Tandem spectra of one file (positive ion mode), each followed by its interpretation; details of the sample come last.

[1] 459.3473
Major (over 20%): 109.102 [C8H13+]	119.086 [C9H11+]	203.143 [C14H19O+]	217.159 [C15H21O+]	459.347 [C29H47O4+ precursor]
Minor (up to 20%): 81.071 [C6H9+]	95.086 [C7H11+]	105.070 [C8H9+]	107.086 [C8H11+]	121.102 [C9H13+]	133.101 [C10H13+]	147.080 [C10H11O+]	423.327	441.335
ID: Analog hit: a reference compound | CC(C(O)C=CC(C)(C)O)C1CCC2(C)C3C(=O)C=C4C(CCC(O)C4(C)C)C3(C)CCC12C | [M+H]+ | delta -14.0157 | -CH2. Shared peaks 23, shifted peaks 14. Ion C29H47O4+, neutral C29H46O4. Treat the relationship as a lead only. Collision energy 27.5.

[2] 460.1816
Major (over 20%): 69.034 [C4H5O+]	81.034 [C5H5O+]	85.029 [C4H5O2+]	87.008 [C3H3O3+]	97.029 [C5H5O2+]	105.019 [C3H5O4+]	109.029 [C6H5O2+]	127.039 [C6H7O3+]	145.050 [C6H9O4+]	154.063 [C8H10O3+•]	163.076 [C10H11O2+]	195.102 [C11H15O3+]
Minor (up to 20%): 99.045 [C5H7O2+]	159.029 [C6H7O5+]
ID: Ion C20H30NO11+, likely [M+NH4]+ of C20H26O11; structure open. (p = 1.00). Collision energy 27.5.
Chance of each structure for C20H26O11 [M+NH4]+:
- C=CCc1cc(OC)c(OC2OC(COC(=O)CC(=O)O)C(O)C(O)C2O)c(OC)c1 (in silico) 11%
- other 89%

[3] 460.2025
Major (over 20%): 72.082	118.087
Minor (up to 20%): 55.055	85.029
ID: Unknown. Collision energy 27.5.

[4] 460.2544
Major (over 20%): 69.034 [C4H5O+]	81.034 [C5H5O+]	85.029 [C4H5O2+]	87.008 [C3H3O3+]	95.086 [C7H11+]	97.029 [C5H5O2+]	105.019 [C3H5O4+]	107.086 [C8H11+]	109.029 [C6H5O2+]	121.102 [C9H13+]	127.039 [C6H7O3+]	145.050 [C6H9O4+]	159.029 [C6H7O5+]	177.164 [C13H21+]
ID: Ion C22H38NO9+, likely [M+NH4]+ of C22H34O9; structure open. (p = 0.96). Collision energy 27.5.

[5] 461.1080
Major (over 20%): 285.076 [C16H13O5+]
Minor (up to 20%): 242.057 [C14H10O4+•]	270.052 [C15H10O5+•]
ID: Composition C22H21O11+; not identified further. (p = 1.00). Collision energy 27.5.

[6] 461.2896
Major (over 20%): 67.055 [C5H7+]	79.055 [C6H7+]	81.034 [C5H5O+]	81.071 [C6H9+]	91.055 [C7H7+]	93.070 [C7H9+]	95.086 [C7H11+]	105.070 [C8H9+]	119.086 [C9H11+]	131.086 [C10H11+]	143.086 [C11H11+]	369.243 [C24H33O3+]	443.279 [C27H39O5+]	461.290 [C27H41O6+ precursor]
ID: Composition C27H41O6+; not identified further. (p = 0.97). Collision energy 27.5.

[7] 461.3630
Major (over 20%): 165.091 [C10H13O2+]
Minor (up to 20%): 67.055 [C5H7+]	95.086 [C7H11+]	109.102 [C8H13+]	137.096 [C9H13O+]
ID: Composition C29H49O4+; not identified further. (p = 1.00). Collision energy 27.5.

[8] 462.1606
Major (over 20%): 69.034 [C4H5O+]	85.029 [C4H5O2+]	87.008 [C3H3O3+]	97.029 [C5H5O2+]	105.019 [C3H5O4+]	109.102 [C8H13+]	113.024 [C5H5O3+]	135.117 [C10H15+]	141.018 [C6H5O4+]	159.029 [C6H7O5+]	163.076 [C10H11O2+]	177.091 [C11H13O2+]	245.029 [C9H9O8+]	287.091 [C16H15O5+]
ID: Ion formula probably C19H28NO12+. (p = 0.88). Collision energy 27.5.

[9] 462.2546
Major (over 20%): 89.060 [C4H9O2+]	133.086 [C6H13O3+]	283.175 [C12H27O7+]
Minor (up to 20%): 85.029 [C4H5O2+]	177.112 [C8H17O4+]	195.123 [C8H19O5+]
ID: Ion C18H40NO12+, likely [M+NH4]+ of C18H36O12; structure open. (p = 0.98). Collision energy 27.5.
Chance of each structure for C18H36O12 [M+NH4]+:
- OCCOCCOCCOCCOCCOCCOC1OC(CO)C(O)C(O)C1O (in silico) 20%
- other 80%

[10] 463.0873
Major (over 20%): 287.055 [C15H11O6+]
Minor (up to 20%): 153.018 [C7H5O4+]
ID: [M+H]+ of C21H18O12: Luteolin 7-glucuronide, O=C(O)C1OC(Oc2cc(O)c3c(=O)cc(-c4ccc(O)c(O)c4)oc3c2)C(O)C(O)C1O, or an isomer much like it. Likely class: Flavonoids. (p = 0.95). Collision energy 27.5.
Chance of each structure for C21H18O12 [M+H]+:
- Luteolin 7-glucuronide, O=C(O)C1OC(Oc2cc(O)c3c(=O)cc(-c4ccc(O)c(O)c4)oc3c2)C(O)C(O)C1O 31%
- Luteolin 3'-o-glucuronide, O=C(O)C1OC(Oc2cc(-c3cc(=O)c4c(O)cc(O)cc4o3)ccc2O)C(O)C(O)C1O 5%
- other 64%

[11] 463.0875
Major (over 20%): 271.060 [C15H11O5+]	301.071 [C16H13O6+]
Minor (up to 20%): 153.018 [C7H5O4+]	258.053	286.047	287.055 [C15H11O6+]
ID: Composition C21H19O12+; not identified further. (p = 1.00). Collision energy 27.5.

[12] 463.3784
Major (over 20%): 57.071 [C4H9+]	69.071 [C5H9+]	71.086 [C5H11+]	127.076 [C7H11O2+]	139.075 [C8H11O2+]	445.368 [C29H49O3+]	463.379 [C29H51O4+ precursor]
Minor (up to 20%): 81.071 [C6H9+]	83.086 [C6H11+]	95.086 [C7H11+]	109.065 [C7H9O+]	123.081 [C8H11O+]	347.331 [C24H43O+]	417.373 [C28H49O2+]
ID: Composition C29H51O4+; not identified further. (p = 0.98). Collision energy 27.5.

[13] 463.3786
Major (over 20%): 55.055 [C4H7+]	57.071 [C4H9+]	69.071 [C5H9+]	71.086 [C5H11+]	81.071 [C6H9+]	83.086 [C6H11+]	95.086 [C7H11+]	97.102 [C7H13+]	105.070 [C8H9+]	107.086 [C8H11+]	119.086 [C9H11+]	135.081 [C9H11O+]	357.352 [C26H45+]	445.367 [C29H49O3+]
ID: Composition C29H51O4+; not identified further. (p = 1.00). Collision energy 27.5.
Chance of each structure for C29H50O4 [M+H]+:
- Alpha-Tocospiro A, CC(=O)C1(O)C(C)=C(C)C(=O)C12CCC(C)(CCCC(C)CCCC(C)CCCC(C)C)O2 11%
- CC1=C2CCC(C)(CCCC(C)CCCC(C)CCCC(C)C)OC23OC3(C)C(C)(O)C1=O 7%
- CC1=C(CCC(C)(O)CCCC(C)CCCC(C)CCCC(C)C)C(=O)C2(C)OC2(C)C1=O 4%
- CC1=C(C)C(=O)C2(CCC(C)(O)CCCC(C)CCCC(C)CCCC(C)C)OC2(C)C1=O 4%
- other 74%

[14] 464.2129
Major (over 20%): 70.066	117.070 [C9H9+]	163.076 [C10H11O2+]	177.091 [C11H13O2+]	195.102 [C11H15O3+]	223.096 [C12H15O4+]	241.107 [C12H17O5+]
Minor (up to 20%): 81.034 [C5H5O+]	91.055 [C7H7+]	131.086 [C10H11+]	135.081 [C9H11O+]	136.076	164.070 [C9H10NO2+]	205.086 [C12H13O3+]
ID: Ion formula probably C20H34NO11+. (p = 0.84). Collision energy 27.5.

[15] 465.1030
Major (over 20%): 303.050 [C15H11O7+]
Minor (up to 20%): 61.029 [C2H5O2+]	85.029 [C4H5O2+]	137.023 [C7H5O3+]	153.018 [C7H5O4+]	229.050 [C13H9O4+]
ID: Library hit: Hyperoside; C21H20O12; [M+H]+; C1(O)C(CO)OC(Oc2c(-c3ccc(O)c(O)c3)oc3cc(O)cc(O)c3c2=O)C(O)C1O. The spectrum does not separate it from Isoquercitroside (O=c1c(OC2OC(C(O)CO)C(O)C2O)c(-c2ccc(O)c(O)c2)oc2cc(O)cc(O)c12). Collision energy 27.5.

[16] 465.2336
Major (over 20%): 69.071 [C5H9+]	85.029 [C4H5O2+]	89.060 [C4H9O2+]	97.029 [C5H5O2+]	105.019 [C3H5O4+]	111.117 [C8H15+]	127.039 [C6H7O3+]	129.128 [C8H17O+]
Minor (up to 20%): 55.055 [C4H7+]	57.071 [C4H9+]	69.034 [C4H5O+]	81.034 [C5H5O+]	87.008 [C3H3O3+]	109.029 [C6H5O2+]
ID: Composition C21H37O11+; not identified further. (p = 0.98). Collision energy 27.5.

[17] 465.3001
Major (over 20%): 81.071 [C6H9+]	95.086 [C7H11+]	105.070 [C8H9+]	107.086 [C8H11+]	119.086 [C9H11+]	131.086 [C10H11+]	133.101 [C10H13+]	145.101 [C11H13+]	157.102 [C12H13+]	159.117 [C12H15+]	173.133 [C13H17+]	187.148 [C14H19+]	205.159 [C14H21O+]	465.301 [C30H41O4+ precursor]
ID: Composition C30H41O4+; not identified further. (p = 0.98). Collision energy 27.5.

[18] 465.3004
Major (over 20%): 81.071 [C6H9+]	93.071 [C7H9+]	95.086 [C7H11+]	105.070 [C8H9+]	107.086 [C8H11+]	119.086 [C9H11+]	131.086 [C10H11+]	133.101 [C10H13+]	145.101 [C11H13+]	157.101 [C12H13+]	159.117 [C12H15+]	173.133 [C13H17+]	187.148 [C14H19+]	465.300 [C30H41O4+ precursor]
ID: Composition C30H41O4+; not identified further. (p = 0.98). Collision energy 27.5.

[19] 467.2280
Major (over 20%): 69.034 [C4H5O+]	81.034 [C5H5O+]	81.071 [C6H9+]	85.029 [C4H5O2+]	95.086 [C7H11+]	105.070 [C8H9+]	107.086 [C8H11+]	109.029 [C6H5O2+]	119.086 [C9H11+]	127.039 [C6H7O3+]	145.101 [C11H13+]	159.117 [C12H15+]	175.112 [C12H15O+]	201.164 [C15H21+]
ID: Composition C24H35O9+; not identified further. (p = 0.93). Collision energy 27.5.

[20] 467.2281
Major (over 20%): 81.034 [C5H5O+]	81.071 [C6H9+]	85.029 [C4H5O2+]	93.070 [C7H9+]	95.086 [C7H11+]	105.070 [C8H9+]	107.086 [C8H11+]	119.086 [C9H11+]	127.039 [C6H7O3+]	133.101 [C10H13+]	145.101 [C11H13+]	147.117 [C11H15+]	159.117 [C12H15+]	201.164 [C15H21+]
ID: Composition C24H35O9+; not identified further. (p = 0.96). Collision energy 27.5.

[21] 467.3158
Major (over 20%): 95.086 [C7H11+]	105.070 [C8H9+]	107.086 [C8H11+]	119.086 [C9H11+]	121.102 [C9H13+]	133.101 [C10H13+]	145.101 [C11H13+]	157.102 [C12H13+]	159.117 [C12H15+]	187.149 [C14H19+]	189.164 [C14H21+]	199.148 [C15H19+]	205.159 [C14H21O+]	467.316 [C30H43O4+ precursor]
ID: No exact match. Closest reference: Asiatic Acid, CC1CCC2(C(=O)O)CCC3(C)C(=CCC4C5(C)CC(O)C(O)C(C)(CO)C5CCC43C)C2C1C ([M+H-H2O]+ 471.3469), shifted by -4.0313 (-H4). (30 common, 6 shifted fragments) Ion formula C30H43O4+. Treat the relationship as a lead only. Collision energy 27.5.

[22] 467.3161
Major (over 20%): 81.071 [C6H9+]	93.071 [C7H9+]	95.086 [C7H11+]	105.070 [C8H9+]	107.086 [C8H11+]	119.086 [C9H11+]	121.101 [C9H13+]	131.086 [C10H11+]	133.101 [C10H13+]	145.101 [C11H13+]	157.101 [C12H13+]	159.117 [C12H15+]	173.133 [C13H17+]	187.148 [C14H19+]
ID: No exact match. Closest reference: Asiatic Acid, CC1CCC2(C(=O)O)CCC3(C)C(=CCC4C5(C)CC(O)C(O)C(C)(CO)C5CCC43C)C2C1C ([M+H-H2O]+ 471.3469), shifted by -4.0313 (-H4). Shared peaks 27, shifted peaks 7. That gives C30H43O4+. The link is tentative. Collision energy 27.5.

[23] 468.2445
Major (over 20%): 81.071 [C6H9+]	93.071 [C7H9+]	95.086 [C7H11+]	105.071 [C8H9+]	107.086 [C8H11+]	109.065 [C7H9O+]	121.065 [C8H9O+]	147.117 [C11H15+]	175.112 [C12H15O+]	199.112 [C14H15O+]	211.133 [C12H19O3+]	217.123 [C14H17O2+]	235.133 [C14H19O3+]	253.144 [C14H21O4+]
ID: Ion C20H38NO11+, likely [M+NH4]+ of C20H34O11; structure open. (p = 0.98). Collision energy 27.5.

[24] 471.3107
Major (over 20%): 135.081 [C9H11O+]	471.311 [C29H43O5+ precursor]
Minor (up to 20%): 95.086 [C7H11+]	105.070 [C8H9+]	107.086 [C8H11+]	119.086 [C9H11+]	133.065 [C9H9O+]	133.101 [C10H13+]	147.081 [C10H11O+]	149.097 [C10H13O+]	161.096 [C11H13O+]	175.112 [C12H15O+]	203.143 [C14H19O+]	217.159 [C15H21O+]
ID: Composition C29H43O5+; not identified further. (p = 0.99). Collision energy 27.5.

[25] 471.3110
Major (over 20%): 199.112 [C14H15O+]	471.311 [C29H43O5+ precursor]
Minor (up to 20%): 81.071 [C6H9+]	105.070 [C8H9+]	107.086 [C8H11+]	119.086 [C9H11+]	121.102 [C9H13+]	133.101 [C10H13+]	145.101 [C11H13+]	184.089 [C13H12O+•]	189.128 [C13H17O+]	197.096 [C14H13O+]	213.128 [C15H17O+]	217.123 [C14H17O2+]
ID: Composition C29H43O5+; not identified further. (p = 1.00). Collision energy 27.5.

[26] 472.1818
Major (over 20%): 69.034 [C4H5O+]	81.034 [C5H5O+]	85.029 [C4H5O2+]	87.008 [C3H3O3+]	97.029 [C5H5O2+]	105.019 [C3H5O4+]	105.034 [C7H5O+]	109.029 [C6H5O2+]	127.039 [C6H7O3+]	145.050 [C6H9O4+]	159.029 [C6H7O5+]	231.050 [C9H11O7+]
Minor (up to 20%): 99.045 [C5H7O2+]	133.102 [C10H13+]
ID: Ion C21H30NO11+, likely [M+NH4]+ of C21H26O11; structure open. (p = 0.97). Collision energy 27.5.

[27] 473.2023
Major (over 20%): 69.034 [C4H5O+]	81.034 [C5H5O+]	86.097	95.086 [C7H11+]	105.070 [C8H9+]	119.086 [C9H11+]	121.102 [C9H13+]	133.101 [C10H13+]	135.117 [C10H15+]	147.117 [C11H15+]	149.096 [C10H13O+]	161.133 [C12H17+]	189.128 [C13H17O+]	207.138 [C13H19O2+]
ID: Formula C22H32O11 ([M+H]+), rings plus double bonds: 7. No structure assigned. Collision energy 27.5.

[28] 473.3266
Major (over 20%): 67.055 [C5H7+]	81.071 [C6H9+]	93.071 [C7H9+]	95.086 [C7H11+]	105.071 [C8H9+]	107.086 [C8H11+]	109.102 [C8H13+]	119.086 [C9H11+]	121.101 [C9H13+]	133.101 [C10H13+]	145.101 [C11H13+]	165.091	175.149 [C13H19+]	473.326 [C29H45O5+ precursor]
ID: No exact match. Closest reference: Asiatic Acid, CC1CCC2(C(=O)O)CCC3(C)C(=CCC4C5(C)CC(O)C(O)C(C)(CO)C5CCC43C)C2C1C ([M+H-H2O]+ 471.3469), shifted by +1.9793 (+O -CH2). 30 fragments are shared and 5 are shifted. That gives C29H45O5+. Treat the relationship as a lead only. Collision energy 27.5.

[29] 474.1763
Major (over 20%): 145.029 [C9H5O2+]	177.055 [C10H9O3+]
Minor (up to 20%): 89.039 [C7H5+]	117.034 [C8H5O+]	145.065 [C10H9O+]	149.060 [C9H9O2+]	312.123 [C18H18NO4+]
ID: Ion formula probably C24H28NO9+. (p = 0.88). Collision energy 27.5.

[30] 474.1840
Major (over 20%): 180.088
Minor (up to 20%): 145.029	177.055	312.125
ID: Unassigned. Collision energy 27.5.

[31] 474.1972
Major (over 20%): 69.034 [C4H5O+]	85.029 [C4H5O2+]	87.045 [C4H7O2+]	97.029 [C5H5O2+]	115.039 [C5H7O3+]	133.050 [C5H9O4+]	161.045 [C6H9O5+]	165.091 [C10H13O2+]
Minor (up to 20%): 57.034 [C3H5O+]	105.070 [C8H9+]	113.024 [C5H5O3+]	137.060 [C8H9O2+]	150.077 [C5H12NO4+]	339.097
ID: Ion C21H32NO11+, likely [M+NH4]+ of C21H28O11; structure open. (p = 0.95). Collision energy 27.5.

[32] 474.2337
Major (over 20%): 107.086 [C8H11+]	121.102 [C9H13+]	133.101 [C10H13+]	135.080 [C9H11O+]	163.148 [C12H19+]	173.133 [C13H17+]	191.143 [C13H19O+]
Minor (up to 20%): 71.050 [C4H7O+]	93.071 [C7H9+]	97.065 [C6H9O+]	105.070 [C8H9+]	119.086 [C9H11+]	147.117 [C11H15+]	149.133 [C11H17+]
ID: Ion C22H36NO10+, likely [M+NH4]+ of C22H32O10; structure open. (p = 0.98). Collision energy 27.5.

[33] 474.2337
Major (over 20%): 107.086 [C8H11+]	121.102 [C9H13+]	133.101 [C10H13+]	173.133 [C13H17+]	191.143 [C13H19O+]
Minor (up to 20%): 71.050 [C4H7O+]	91.055 [C7H7+]	93.071 [C7H9+]	95.086 [C7H11+]	97.065 [C6H9O+]	105.070 [C8H9+]	135.081 [C9H11O+]	147.117 [C11H15+]	149.133 [C11H17+]
ID: Ion C22H36NO10+, likely [M+NH4]+ of C22H32O10; structure open. (p = 0.98). Collision energy 27.5.

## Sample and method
Organism listed for the study: Perilla frutescens
Acquired on: Q Exactive
Study: Reference metabolome of Perilla frutescens, several tissues, redundant spectra removed
